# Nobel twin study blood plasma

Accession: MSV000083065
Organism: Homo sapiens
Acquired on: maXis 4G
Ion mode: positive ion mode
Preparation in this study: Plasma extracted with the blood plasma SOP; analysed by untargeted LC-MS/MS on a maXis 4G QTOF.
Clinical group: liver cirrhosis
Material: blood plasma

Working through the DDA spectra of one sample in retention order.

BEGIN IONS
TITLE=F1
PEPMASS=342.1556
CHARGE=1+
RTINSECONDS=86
93.0424 30
110.0706 463 C5H8N3+
130.0654 27 C9H8N+
138.0696 50
156.0779 148
158.0805 21
165.0762 27 C7H9N4O+ (C10H11NO2 lost)
167.0917 25 C7H11N4O+ (C10H9NO2 lost)
183.0057 24
188.0758 20
196.9846 21
205.1008 44
209.0987 21
237.0716 21
249.0444 20
296.1531 42
300.8745 22
307.1219 22
324.1470 74
325.1472 21
333.7933 29
342.1553 999 C17H20N5O3+ (precursor)
END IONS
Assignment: Composition C17H20N5O3+; not identified further.

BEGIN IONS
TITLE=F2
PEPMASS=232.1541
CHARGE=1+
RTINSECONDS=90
84.9580 46
85.0279 422 C4H5O2+ (C7H17NO2 lost)
86.0311 32
99.9842 40
111.0941 40
114.0887 32
118.9969 52
125.9897 60
128.9501 41
131.9250 26
132.0532 31
132.9575 30
153.0054 32
162.9716 35
165.0323 32
173.0799 211 C8H13O4+ (C3H9N lost)
174.0529 65
174.0865 55
201.9190 26
204.0062 26
213.1621 54
232.1547 999 C11H22NO4+ (precursor)
END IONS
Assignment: Composition C11H22NO4+; not identified further.

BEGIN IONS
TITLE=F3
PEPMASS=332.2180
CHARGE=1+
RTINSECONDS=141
86.0964 218 C5H12N+
128.0018 30
128.1057 60 C7H14NO+
131.0293 44
132.1007 101 C6H14NO2+
173.1280 999 C8H17N2O2+ (C7H13NO3 lost)
174.1301 121
199.1867 34
201.1245 822 C12H15N3+•
201.1602 28
202.1247 97
203.1011 27
221.0800 45
223.0275 30
245.1889 64
269.0390 32
272.8791 30
295.1176 34
295.1589 37
330.1291 29
330.1711 27
332.2159 172 C15H30N3O5+ (precursor)
END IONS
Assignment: C15H30N3O5+; most likely C15H29N3O5 as [M+H]+. No structure assigned.
Possible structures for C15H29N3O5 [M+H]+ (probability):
Ser-Leu-Leu, CC(C)CC(NC(=O)C(CC(C)C)NC(=O)C(N)CO)C(=O)O, p=0.23
Ser-Leu-Ile, CCC(C)C(NC(=O)C(CC(C)C)NC(=O)C(N)CO)C(=O)O, p=0.09
Ser-Ile-Leu, CCC(C)C(NC(=O)C(N)CO)C(=O)NC(CC(C)C)C(=O)O, p=0.07
Ser-Ile-Ile, CCC(C)C(NC(=O)C(NC(=O)C(N)CO)C(C)CC)C(=O)O, p=0.05
something else, p=0.56

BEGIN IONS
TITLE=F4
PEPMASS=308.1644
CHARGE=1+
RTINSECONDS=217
85.0278 75 C4H5O2+
95.0833 20
97.0989 20
115.0555 38
141.0695 999 C11H9+ (C9H13NO2 lost)
142.0731 185
153.0696 25
171.0154 25
181.1221 21
207.0873 21
263.8557 21
285.0952 24
END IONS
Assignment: Composition C20H22NO2+; not identified further.

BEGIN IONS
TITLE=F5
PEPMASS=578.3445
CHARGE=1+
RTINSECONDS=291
86.0954 163 C5H12N+
104.1068 310 C5H14NO+
122.9892 38
125.0006 82
161.1246 45
166.0634 93
184.0725 999 C5H15NO4P+
185.0764 60
197.1317 41 C15H17+
341.8663 41
377.1337 61 C16H26O8P+
424.9585 42
490.3658 45
540.2955 51
542.3256 300
543.3208 99
560.3311 481 C28H51NO8P+ (H2O lost)
561.3347 93
561.3592 86
562.3369 47
576.3281 98
578.3477 58 C28H53NO9P+ (precursor)
END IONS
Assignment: C28H53NO9P+; most likely C28H52NO9P as [M+H]+. No structure assigned.

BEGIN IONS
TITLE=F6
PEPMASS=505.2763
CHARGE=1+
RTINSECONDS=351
95.0912 52
125.1317 71 C9H17+
135.0426 39 C8H7O2+
135.1186 39
141.0187 41
157.0128 40 C6H5O5+
162.9933 37
164.9329 37
165.1202 44
177.1558 33
185.0816 43
217.0300 59
252.1073 35
275.9624 43
318.0599 35
329.2440 721 C20H34NaO2+ (C6H8O6 lost)
330.2447 85
331.2562 74
414.8992 38
487.2733 40
502.2096 47
505.2754 999 C26H42NaO8+ (precursor)
END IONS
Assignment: Composition C26H42NaO8+; not identified further.

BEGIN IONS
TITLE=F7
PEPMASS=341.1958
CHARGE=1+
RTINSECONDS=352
83.0496 87 C5H7O+
85.0280 329 C4H5O2+
94.0772 58
101.0576 91
107.0486 98 C7H7O+
119.0677 98
147.0827 58
149.0592 369 C9H9O2+ (C9H20O4 lost)
163.1111 245 C11H15O+ (C7H14O5 lost)
176.8962 70
205.1218 103 C13H17O2+ (C5H12O4 lost)
267.1212 999 C14H19O5+ (C4H10O lost)
268.1234 224
270.1308 74
280.8434 62
285.1328 585 C14H21O6+ (C4H8 lost)
285.2023 148
285.2299 84
286.1365 140
291.0354 70
323.1841 243 C18H27O5+ (H2O lost)
324.1890 71
END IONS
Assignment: C18H29O6+; most likely C18H28O6 as [M+H]+. No structure assigned.
Possible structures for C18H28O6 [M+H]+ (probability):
CC(C)(C)c1cc(CCC(=O)OCC(CO)(CO)CO)ccc1O (in silico), p=0.22
something else, p=0.78

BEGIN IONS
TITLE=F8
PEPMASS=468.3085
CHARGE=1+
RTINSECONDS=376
125.0001 30
184.0733 999 C5H15NO4P+
185.0769 64
468.3091 360 C22H47NO7P+ (precursor)
END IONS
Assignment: Composition C22H47NO7P+; not identified further.

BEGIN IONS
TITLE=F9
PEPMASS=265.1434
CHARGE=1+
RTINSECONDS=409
95.0851 100 C7H11+ (C8H10O4 lost)
100.9955 63
111.1138 33
112.9888 55
123.0443 85 C7H7O2+ (C8H14O2 lost)
130.0248 55
135.0474 48
136.1220 55
136.9308 78
141.0652 38
153.0518 131
167.0481 33
167.0714 56
171.9602 36
177.1116 51
182.9369 46
223.1329 999 C13H19O3+ (C2H2O lost)
224.1341 157
225.0385 48
245.0683 42
262.0098 44
263.1487 55
END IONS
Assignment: Composition C15H21O4+; not identified further.

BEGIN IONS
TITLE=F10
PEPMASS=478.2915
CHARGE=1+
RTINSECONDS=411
86.0962 43 C5H12N+
104.1064 381 C5H14NO+
124.9997 128 C2H6O4P+
166.0626 30
184.0732 999 C5H15NO4P+
185.0747 35
258.1078 25
299.2582 69
337.2741 32
338.2778 21
464.3120 65
END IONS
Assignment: [M+H]+ of LPC 15:2, C23H44NO7P (rule-based lipid annotation).

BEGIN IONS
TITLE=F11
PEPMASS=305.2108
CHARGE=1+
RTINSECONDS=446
81.0304 41
119.0852 64 C9H11+ (C10H18O3 lost)
129.0688 56 C10H9+ (C9H20O3 lost)
145.0998 54 C11H13+ (C8H16O3 lost)
146.8994 42
161.0953 192 C11H13O+ (C8H16O2 lost)
175.1470 42 C13H19+ (C6H10O3 lost)
176.1483 46
184.0743 43
191.0783 64
196.1354 48
203.1049 67 C13H15O2+ (C6H14O lost)
219.0181 55
233.1953 46
235.1666 153
259.1618 64
261.2177 44
263.2002 575 C17H27O2+ (C2H2O lost)
266.9343 45
295.0192 54
303.2302 49
305.2104 999 C19H29O3+ (precursor)
END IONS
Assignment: Composition C19H29O3+; not identified further.

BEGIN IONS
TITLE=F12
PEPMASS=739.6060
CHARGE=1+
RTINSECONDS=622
184.0728 119 C9H12O4+•
381.2973 999
382.2992 219
383.3032 29
END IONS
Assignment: Composition C42H84NaO8+; not identified further.

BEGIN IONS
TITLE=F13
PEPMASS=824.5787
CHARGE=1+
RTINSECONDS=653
86.0974 23
124.9992 70 C2H6O4P+
184.0729 999 C5H15NO4P+
185.0774 57
804.5586 105
805.5541 80
806.5694 110 C46H81NO8P+ (H2O lost)
807.5733 29
808.5728 22
822.5706 39
824.5769 33 C46H83NO9P+ (precursor)
END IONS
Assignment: Composition C46H83NO9P+; not identified further. This ion alone may not settle the call.

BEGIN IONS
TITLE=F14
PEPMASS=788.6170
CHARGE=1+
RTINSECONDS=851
86.0980 40
124.0842 32
124.9994 88 C2H6O4P+
146.9824 37
184.0732 999 C5H15NO4P+
185.0769 111
186.0815 31
559.5106 23
731.4950 26
784.5764 157
785.5884 201
786.5996 83
788.6119 83 C44H87NO8P+ (precursor)
END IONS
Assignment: C44H87NO8P+; most likely C44H86NO8P as [M+H]+. No structure assigned.

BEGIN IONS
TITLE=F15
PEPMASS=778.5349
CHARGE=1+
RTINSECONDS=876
86.0970 49 C5H12N+
124.9988 49
146.9814 163 C2H5NaO4P+
184.0725 999
185.0756 47
595.4692 51
599.5009 21
778.5369 121 C42H78NNaO8P+ (precursor)
END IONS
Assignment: Composition C42H78NNaO8P+; not identified further. This ion alone may not settle the call.
